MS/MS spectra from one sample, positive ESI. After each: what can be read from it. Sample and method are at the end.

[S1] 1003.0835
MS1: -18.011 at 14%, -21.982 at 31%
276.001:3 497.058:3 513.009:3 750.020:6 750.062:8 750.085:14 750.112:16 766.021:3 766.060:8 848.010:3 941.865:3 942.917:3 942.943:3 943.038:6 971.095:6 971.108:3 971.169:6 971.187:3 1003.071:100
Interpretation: Unknown. RT = 388 s

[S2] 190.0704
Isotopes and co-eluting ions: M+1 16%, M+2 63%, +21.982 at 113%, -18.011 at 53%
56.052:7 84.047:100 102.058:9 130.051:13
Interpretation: Level 2: N-acetyl-dl-glutamic acid | C7H11NO5 | [M+H]+ | CC(=O)NC(CCC(=O)O)C(=O)O Regioisomers cannot be ruled out by MS2. (Organic acids and derivatives / Carboxylic acids and derivatives). RT = 393 s.
Assigned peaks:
130.051 C5H8NO3+ (piece *CC(NC(C)=O)C(=O)O)

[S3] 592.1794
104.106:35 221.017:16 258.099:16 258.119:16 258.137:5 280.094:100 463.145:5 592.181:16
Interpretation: Not annotated. RT = 376 s

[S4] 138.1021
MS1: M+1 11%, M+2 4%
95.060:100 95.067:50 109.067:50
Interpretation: The ion is C7H12N3+. (p = 0.95). RT = 392 s.
Assigned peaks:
95.060 C5H7N2+ loss of C2H5N
Chance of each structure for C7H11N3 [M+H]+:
5-methyl-3,4,6,7-tetrahydroimidazo[4,5-c]pyridine, CN1CCc2nc[nH]c2C1, p=0.13
4-(aziridin-1-ylmethyl)-1-methylpyrazole, Cn1cc(CN2CC2)cn1, p=0.04
not listed, p=0.83

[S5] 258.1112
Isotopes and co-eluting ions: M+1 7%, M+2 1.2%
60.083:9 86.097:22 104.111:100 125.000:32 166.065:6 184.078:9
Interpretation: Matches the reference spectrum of Glycero-3-phosphocholine. Formula C8H20NO6P, ion [M+H]+, structure C[N+](C)(C)CCOP(=O)([O-])OCC(O)CO. RT = 375 s.
Assigned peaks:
86.097 C5H12N+
125.000 C2H6O4P+

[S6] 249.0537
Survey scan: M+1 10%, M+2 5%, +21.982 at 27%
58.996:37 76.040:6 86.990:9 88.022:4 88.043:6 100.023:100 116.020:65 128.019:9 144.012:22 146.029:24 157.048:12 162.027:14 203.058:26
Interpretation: No confident match or formula. RT = 377 s

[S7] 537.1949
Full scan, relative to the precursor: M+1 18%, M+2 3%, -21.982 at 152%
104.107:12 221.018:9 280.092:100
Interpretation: The ion is C16H40N2NaO12P2+. Likely class: Glycerophospholipids. (p = 0.97). RT = 375 s.
Assigned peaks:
104.107 C5H14NO+

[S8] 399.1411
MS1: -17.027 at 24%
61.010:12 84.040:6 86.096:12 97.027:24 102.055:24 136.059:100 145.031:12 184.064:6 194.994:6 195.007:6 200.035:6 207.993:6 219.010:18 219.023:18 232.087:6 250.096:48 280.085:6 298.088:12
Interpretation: The ion is C15H23N6O5S+. Likely class: 5'-deoxyribonucleosides. (p = 1.00). RT = 382 s.
Assigned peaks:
61.010 C2H5S+
86.096 C5H12N+
102.055 C4H8NO2+
200.035 C11H6NO3+
219.010 C11H7O3S+
219.023 C10H7N2O2S+
232.087 C7H14N5O2S+
250.096 C7H16N5O3S+
280.085 C11H14N5O2S+

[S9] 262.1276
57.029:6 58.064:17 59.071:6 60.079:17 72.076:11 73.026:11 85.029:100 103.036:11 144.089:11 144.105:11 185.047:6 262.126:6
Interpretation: acylcarnitine; CAR 4:1;O2; C11H19NO6; [M+H]+. RT = 381 s.
Assigned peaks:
58.064 C3H8N+
60.079 C3H10N+
85.029 C4H5O2+
262.126 C11H20NO6+ precursor

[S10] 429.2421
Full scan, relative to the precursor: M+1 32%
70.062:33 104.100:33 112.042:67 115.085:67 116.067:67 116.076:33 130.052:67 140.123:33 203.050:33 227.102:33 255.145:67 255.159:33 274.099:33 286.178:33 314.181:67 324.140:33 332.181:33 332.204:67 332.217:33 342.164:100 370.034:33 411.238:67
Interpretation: No confident match or formula. RT = 378 s

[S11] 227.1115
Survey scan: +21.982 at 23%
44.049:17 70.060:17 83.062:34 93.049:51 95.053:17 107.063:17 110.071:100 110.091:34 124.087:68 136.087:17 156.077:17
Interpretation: Likely formula C9H14N4O3 ([M+H]+, ion C9H15N4O3+). Likely class: Carboxylic acids and derivatives. (p = 0.94). RT = 381 s.
Assigned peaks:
44.049 C2H6N+
83.062 C4H7N2+
110.071 C5H8N3+
124.087 C6H10N3+
136.087 C7H10N3+ loss of C2H5NO3
156.077 C6H10N3O2+ loss of C3H5NO

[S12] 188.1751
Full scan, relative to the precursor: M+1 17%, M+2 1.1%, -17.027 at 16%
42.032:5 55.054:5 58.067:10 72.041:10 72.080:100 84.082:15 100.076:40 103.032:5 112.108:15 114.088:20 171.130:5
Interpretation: Level 3: C9H21N3O | [M+H]+ | N1-Acetylspermidine or isomer | CC(=O)NCCCNCCCCN. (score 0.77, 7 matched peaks). RT = 387 s.
Assigned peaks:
72.080 C4H10N+
84.082 C5H10N+
100.076 C5H10NO+ loss of C4H12N2

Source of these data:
Organism or sample type: Homo sapiens
Acquired on: ABI Sciex 6600 TripleTOF
Sample: material: Cultured cells; strain: PLC/PRF/5 (PLC) hepatocellular carcinoma cell line; genotype: wild type; chromatography: HILIC; ACQUITY UPLC BEH Amide (100 x 2.1mm,1.7um)
Data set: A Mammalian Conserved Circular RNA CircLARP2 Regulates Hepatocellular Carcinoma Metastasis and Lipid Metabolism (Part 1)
